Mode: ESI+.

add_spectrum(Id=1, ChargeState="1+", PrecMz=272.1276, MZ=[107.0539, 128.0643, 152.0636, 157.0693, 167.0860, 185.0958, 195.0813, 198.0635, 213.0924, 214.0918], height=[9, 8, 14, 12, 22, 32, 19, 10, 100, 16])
Ion formula C16H18NO3+; adduct and structure open. Confidence 0.97. tR 3.8 min.
Peak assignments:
- 167.0860 = C13H11+
- 185.0958 = C13H13O+ loss of C3H5NO2
- 195.0813 = C14H11O+ loss of C2H7NO2
- 213.0924 = C14H13O2+ loss of C2H5NO

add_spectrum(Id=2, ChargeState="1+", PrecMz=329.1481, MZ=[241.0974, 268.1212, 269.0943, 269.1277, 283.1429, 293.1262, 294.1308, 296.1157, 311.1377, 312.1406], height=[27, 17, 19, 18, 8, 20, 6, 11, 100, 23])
Likely formula C18H20N2O4 ([M+H]+, ion C18H21N2O4+). Confidence 0.94. tR 4.5 min.
Ranked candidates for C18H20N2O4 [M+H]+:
- COc1cccc(-n2cc(C(=O)O)c3c2C(C(C)C)CC(=O)N3)c1 46%
- CCc1c(-c2ccc(N3CCCC3)cc2)[nH]c(=O)c(C(=O)O)c1O 3%
- something else 51%
Peak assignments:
- 241.0974 = C14H13N2O2+ loss of C4H8O2
- 269.1277 = C16H17N2O2+ loss of C2H4O2
- 283.1429 = C17H19N2O2+ loss of CH2O2
- 293.1262 = C18H17N2O2+ loss of 2 H2O
- 311.1377 = C18H19N2O3+ loss of H2O

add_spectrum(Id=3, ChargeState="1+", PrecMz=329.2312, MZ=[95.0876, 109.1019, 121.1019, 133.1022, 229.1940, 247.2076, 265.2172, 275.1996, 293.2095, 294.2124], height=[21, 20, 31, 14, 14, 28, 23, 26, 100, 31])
Ion formula C18H33O5+; adduct and structure open. Class: Fatty Acyls. Confidence 1.00. tR 5.1 min.
Peak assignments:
- 109.1019 = C8H13+
- 121.1019 = C9H13+
- 133.1022 = C10H13+
- 229.1940 = C17H25+
- 247.2076 = C17H27O+ loss of CH6O4
- 265.2172 = C17H29O2+ loss of CH2O2 + H2O
- 275.1996 = C18H27O2+ loss of 3 H2O
- 293.2095 = C18H29O3+ loss of 2 H2O

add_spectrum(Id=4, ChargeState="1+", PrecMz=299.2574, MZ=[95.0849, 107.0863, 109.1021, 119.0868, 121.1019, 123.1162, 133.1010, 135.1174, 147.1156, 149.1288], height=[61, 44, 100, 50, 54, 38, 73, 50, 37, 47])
Ion formula C18H35O3+; adduct and structure open. Confidence 1.00. tR 6.1 min.
Peak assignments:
- 95.0849 = C7H11+
- 107.0863 = C8H11+
- 109.1021 = C8H13+
- 119.0868 = C9H11+
- 121.1019 = C9H13+
- 123.1162 = C9H15+
- 133.1010 = C10H13+
- 135.1174 = C10H15+
- 147.1156 = C11H15+

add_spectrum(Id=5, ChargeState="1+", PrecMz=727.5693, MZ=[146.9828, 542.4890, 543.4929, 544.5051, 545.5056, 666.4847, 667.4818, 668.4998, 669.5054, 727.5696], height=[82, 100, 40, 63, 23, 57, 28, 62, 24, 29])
Likely formula C39H81N2O6P ([M+Na]+, ion C39H81N2NaO6P+). Class: Sphingolipids. Confidence 0.90. tR 7.3 min.
Peak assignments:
- 668.4998 = C36H72NNaO6P+ loss of C3H9N
- 727.5696 = precursor

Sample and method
Source given for the study: animalia
Acquired on: maXis
Preparation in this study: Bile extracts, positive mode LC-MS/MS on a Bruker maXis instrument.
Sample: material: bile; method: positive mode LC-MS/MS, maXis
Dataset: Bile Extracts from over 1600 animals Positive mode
Tags: Bile Acids, Animals, Bile Salts
Accession: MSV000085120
